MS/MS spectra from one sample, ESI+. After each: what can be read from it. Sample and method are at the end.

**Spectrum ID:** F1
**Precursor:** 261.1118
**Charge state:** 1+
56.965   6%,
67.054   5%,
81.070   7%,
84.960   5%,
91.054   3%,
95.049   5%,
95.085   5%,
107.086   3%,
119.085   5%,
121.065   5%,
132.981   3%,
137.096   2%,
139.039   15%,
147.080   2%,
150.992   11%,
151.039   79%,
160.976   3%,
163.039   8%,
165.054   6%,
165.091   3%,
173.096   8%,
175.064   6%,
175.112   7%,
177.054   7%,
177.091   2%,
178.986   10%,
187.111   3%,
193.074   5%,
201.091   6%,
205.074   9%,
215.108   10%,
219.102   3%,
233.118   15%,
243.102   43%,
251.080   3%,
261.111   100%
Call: The ion is C15H17O4+. (p = 1.00). Eluted at 2.7 min.
Assigned peaks: m/z 261.111 precursor | m/z 243.102 C15H15O3+ (loss of H2O) | m/z 233.118 C14H17O3+ (loss of CO) | m/z 215.108 C14H15O2+ (loss of CH2O2) | m/z 201.091 C13H13O2+ (loss of C2H4O2) | m/z 177.054 C10H9O3+ (loss of C5H8O) | m/z 175.112 C12H15O+ (loss of C3H2O3) | m/z 173.096 C12H13O+ (loss of C3H4O3) | m/z 165.054 C9H9O3+ (loss of C6H8O) | m/z 163.039 C9H7O3+ (loss of C6H10O) | m/z 151.039 C8H7O3+ | m/z 139.039 C7H7O3+ | m/z 121.065 C8H9O+ | m/z 119.085 C9H11+ | m/z 95.085 C7H11+ | m/z 95.049 C6H7O+ | m/z 81.070 C6H9+ | m/z 67.054 C5H7+

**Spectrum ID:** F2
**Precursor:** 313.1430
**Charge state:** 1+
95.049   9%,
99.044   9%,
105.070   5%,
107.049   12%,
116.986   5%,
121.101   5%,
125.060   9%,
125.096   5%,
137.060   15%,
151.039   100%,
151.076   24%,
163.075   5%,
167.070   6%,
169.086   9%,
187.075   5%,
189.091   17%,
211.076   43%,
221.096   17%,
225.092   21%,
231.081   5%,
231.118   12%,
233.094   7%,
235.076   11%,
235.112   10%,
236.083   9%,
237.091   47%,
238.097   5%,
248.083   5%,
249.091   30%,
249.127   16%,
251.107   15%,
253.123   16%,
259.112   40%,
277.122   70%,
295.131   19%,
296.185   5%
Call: The ion is C19H21O4+. (p = 1.00). Eluted at 2.8 min.
Assigned peaks: m/z 277.122 C19H17O2+ (loss of 2 H2O) | m/z 259.112 C19H15O+ (loss of 3 H2O) | m/z 253.123 C17H17O2+ (loss of C2H4O2) | m/z 251.107 C17H15O2+ (loss of C2H6O2) | m/z 249.127 C18H17O+ (loss of CH2O2 + H2O) | m/z 249.091 C17H13O2+ (loss of C2H8O2) | m/z 237.091 C16H13O2+ (loss of C3H8O2) | m/z 235.112 C17H15O+ (loss of C2H6O3) | m/z 235.076 C16H11O2+ (loss of C3H10O2) | m/z 231.118 C18H15+ (loss of CH6O4) | m/z 231.081 C17H11O+ (loss of C2H10O3) | m/z 225.092 C15H13O2+ (loss of C4H8O2) | m/z 221.096 C16H13O+ (loss of C3H8O3) | m/z 211.076 C14H11O2+ | m/z 189.091 C12H13O2+ | m/z 187.075 C12H11O2+ | m/z 169.086 C9H13O3+ | m/z 167.070 C9H11O3+ | m/z 163.075 C10H11O2+ | m/z 151.076 C9H11O2+ | m/z 151.039 C8H7O3+ | m/z 137.060 C8H9O2+ | m/z 125.060 C7H9O2+ | m/z 107.049 C7H7O+ | m/z 105.070 C8H9+ | m/z 99.044 C5H7O2+ | m/z 95.049 C6H7O+

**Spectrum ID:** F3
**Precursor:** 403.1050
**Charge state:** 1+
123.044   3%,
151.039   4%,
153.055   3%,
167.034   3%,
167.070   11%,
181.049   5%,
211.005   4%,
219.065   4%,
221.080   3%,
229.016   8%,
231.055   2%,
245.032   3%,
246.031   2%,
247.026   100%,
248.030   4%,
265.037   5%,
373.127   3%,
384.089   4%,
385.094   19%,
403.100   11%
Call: Not annotated. Eluted at 2.7 min.

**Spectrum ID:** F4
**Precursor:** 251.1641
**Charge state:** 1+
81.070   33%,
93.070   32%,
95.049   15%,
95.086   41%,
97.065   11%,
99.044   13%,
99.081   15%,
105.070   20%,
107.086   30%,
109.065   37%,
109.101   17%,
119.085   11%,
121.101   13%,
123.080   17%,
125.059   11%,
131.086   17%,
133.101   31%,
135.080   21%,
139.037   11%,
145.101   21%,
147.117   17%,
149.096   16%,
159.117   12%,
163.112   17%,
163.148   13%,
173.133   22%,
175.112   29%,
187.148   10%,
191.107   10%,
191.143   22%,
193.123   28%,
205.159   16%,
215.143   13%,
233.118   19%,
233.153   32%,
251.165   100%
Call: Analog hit: Dihydroartemisinin | CC1CCC2C(C)C(O)OC3OC4(C)CCC1C32OO4 | [M+H-2H2O]+ | delta +2.0157 | +H2. That gives C15H23O3+. Treat the relationship as a lead only. Eluted at 2.7 min.
Assigned peaks: m/z 251.165 precursor | m/z 233.153 C15H21O2+ (loss of H2O) | m/z 215.143 C15H19O+ (loss of 2 H2O) | m/z 205.159 C14H21O+ (loss of CH2O2) | m/z 193.123 C12H17O2+ (loss of C3H6O) | m/z 191.143 C13H19O+ (loss of C2H4O2) | m/z 191.107 C12H15O2+ (loss of C3H8O) | m/z 187.148 C14H19+ (loss of CH2O2 + H2O) | m/z 175.112 C12H15O+ (loss of C3H8O2) | m/z 173.133 C13H17+ (loss of C2H6O3) | m/z 163.148 C12H19+ (loss of C3H4O3) | m/z 163.112 C11H15O+ (loss of C4H8O2) | m/z 159.117 C12H15+ (loss of C3H8O3) | m/z 149.096 C10H13O+ | m/z 147.117 C11H15+ | m/z 145.101 C11H13+ | m/z 135.080 C9H11O+ | m/z 131.086 C10H11+ | m/z 125.059 C7H9O2+ | m/z 123.080 C8H11O+ | m/z 119.085 C9H11+ | m/z 109.101 C8H13+ | m/z 109.065 C7H9O+ | m/z 107.086 C8H11+ | m/z 105.070 C8H9+ | m/z 99.081 C6H11O+ | m/z 97.065 C6H9O+ | m/z 95.086 C7H11+ | m/z 95.049 C6H7O+ | m/z 93.070 C7H9+ | m/z 81.070 C6H9+

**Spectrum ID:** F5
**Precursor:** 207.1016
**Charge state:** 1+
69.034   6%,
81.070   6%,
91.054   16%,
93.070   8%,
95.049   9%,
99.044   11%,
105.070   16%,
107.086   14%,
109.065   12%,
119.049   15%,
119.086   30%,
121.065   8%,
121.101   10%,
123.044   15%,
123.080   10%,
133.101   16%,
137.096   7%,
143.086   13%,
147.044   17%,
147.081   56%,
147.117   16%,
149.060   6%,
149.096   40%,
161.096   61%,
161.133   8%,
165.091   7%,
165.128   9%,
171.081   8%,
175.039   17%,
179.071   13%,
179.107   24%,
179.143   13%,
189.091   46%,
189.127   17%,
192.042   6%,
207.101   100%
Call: The ion is C12H15O3+. (p = 0.99). Eluted at 2.9 min.
Assigned peaks: m/z 207.101 precursor | m/z 189.091 C12H13O2+ (loss of H2O) | m/z 179.107 C11H15O2+ (loss of CO) | m/z 179.071 C10H11O3+ (loss of C2H4) | m/z 171.081 C12H11O+ (loss of 2 H2O) | m/z 165.091 C10H13O2+ (loss of C2H2O) | m/z 161.096 C11H13O+ (loss of CH2O2) | m/z 149.096 C10H13O+ (loss of C2H2O2) | m/z 149.060 C9H9O2+ (loss of C3H6O) | m/z 147.081 C10H11O+ (loss of C2H4O2) | m/z 147.044 C9H7O2+ (loss of C3H8O) | m/z 143.086 C11H11+ (loss of CH2O2 + H2O) | m/z 137.096 C9H13O+ (loss of C3H2O2) | m/z 123.080 C8H11O+ (loss of C4H4O2) | m/z 123.044 C7H7O2+ (loss of C5H8O) | m/z 121.065 C8H9O+ (loss of C4H6O2) | m/z 119.086 C9H11+ (loss of C3H4O3) | m/z 119.049 C8H7O+ (loss of C4H8O2) | m/z 109.065 C7H9O+ (loss of C5H6O2) | m/z 107.086 C8H11+ | m/z 105.070 C8H9+ | m/z 99.044 C5H7O2+ | m/z 95.049 C6H7O+ | m/z 93.070 C7H9+ | m/z 91.054 C7H7+ | m/z 81.070 C6H9+ | m/z 69.034 C4H5O+

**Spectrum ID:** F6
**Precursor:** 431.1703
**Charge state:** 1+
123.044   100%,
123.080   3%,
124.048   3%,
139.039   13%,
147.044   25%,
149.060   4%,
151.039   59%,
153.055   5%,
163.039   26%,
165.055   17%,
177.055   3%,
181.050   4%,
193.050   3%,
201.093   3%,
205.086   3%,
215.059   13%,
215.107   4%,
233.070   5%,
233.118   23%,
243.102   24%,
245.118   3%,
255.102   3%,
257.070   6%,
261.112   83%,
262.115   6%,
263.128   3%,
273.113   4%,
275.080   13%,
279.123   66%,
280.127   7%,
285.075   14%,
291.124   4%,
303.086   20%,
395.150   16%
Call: Likely formula C23H26O8 ([M+H]+, ion C23H27O8+). (p = 0.94). Eluted at 2.7 min.
Assigned peaks: m/z 395.150 C23H23O6+ (loss of 2 H2O) | m/z 303.086 C16H15O6+ | m/z 285.075 C16H13O5+ | m/z 279.123 C15H19O5+ | m/z 273.113 C16H17O4+ | m/z 261.112 C15H17O4+ | m/z 243.102 C15H15O3+ | m/z 233.118 C14H17O3+ | m/z 181.050 C9H9O4+ | m/z 165.055 C9H9O3+ | m/z 163.039 C9H7O3+ | m/z 153.055 C8H9O3+ | m/z 151.039 C8H7O3+ | m/z 147.044 C9H7O2+ | m/z 139.039 C7H7O3+ | m/z 123.044 C7H7O2+

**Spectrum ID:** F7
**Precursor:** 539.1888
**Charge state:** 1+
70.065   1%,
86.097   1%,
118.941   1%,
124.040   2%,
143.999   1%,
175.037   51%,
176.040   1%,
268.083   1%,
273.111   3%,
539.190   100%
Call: No annotation. Eluted at 2.6 min.

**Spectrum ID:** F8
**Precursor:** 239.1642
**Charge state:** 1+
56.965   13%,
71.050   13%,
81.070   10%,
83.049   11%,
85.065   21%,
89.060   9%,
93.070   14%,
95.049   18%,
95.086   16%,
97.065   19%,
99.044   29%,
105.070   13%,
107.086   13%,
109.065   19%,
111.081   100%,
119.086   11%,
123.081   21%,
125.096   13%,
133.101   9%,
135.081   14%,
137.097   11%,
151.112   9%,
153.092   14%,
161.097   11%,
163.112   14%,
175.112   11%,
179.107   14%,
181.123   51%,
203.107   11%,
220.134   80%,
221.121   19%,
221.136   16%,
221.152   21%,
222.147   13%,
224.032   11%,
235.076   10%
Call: The ion is C14H23O3+. (p = 0.99). Eluted at 2.7 min.
Assigned peaks: m/z 181.123 C11H17O2+ (loss of C3H6O) | m/z 179.107 C11H15O2+ (loss of C3H8O) | m/z 175.112 C12H15O+ (loss of C2H8O2) | m/z 163.112 C11H15O+ (loss of C3H8O2) | m/z 161.097 C11H13O+ (loss of C3H10O2) | m/z 153.092 C9H13O2+ (loss of C5H10O) | m/z 151.112 C10H15O+ (loss of C4H8O2) | m/z 137.097 C9H13O+ | m/z 135.081 C9H11O+ | m/z 123.081 C8H11O+ | m/z 119.086 C9H11+ | m/z 111.081 C7H11O+ | m/z 109.065 C7H9O+ | m/z 107.086 C8H11+ | m/z 105.070 C8H9+ | m/z 99.044 C5H7O2+ | m/z 97.065 C6H9O+ | m/z 95.086 C7H11+ | m/z 95.049 C6H7O+ | m/z 93.070 C7H9+ | m/z 85.065 C5H9O+ | m/z 83.049 C5H7O+ | m/z 81.070 C6H9+ | m/z 71.050 C4H7O+

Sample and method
Organism or sample type: Homo sapiens
Instrument: Q Exactive
Preparation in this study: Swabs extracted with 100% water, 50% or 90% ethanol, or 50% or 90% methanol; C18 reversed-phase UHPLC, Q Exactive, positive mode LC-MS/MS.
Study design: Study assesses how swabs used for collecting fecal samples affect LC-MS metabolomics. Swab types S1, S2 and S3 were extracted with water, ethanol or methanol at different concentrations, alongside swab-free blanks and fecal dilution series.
Extract: 90% methanol
Swab type: S3
Method: C18 RP-UHPLC Q Exactive positive
Material: feces
Dataset: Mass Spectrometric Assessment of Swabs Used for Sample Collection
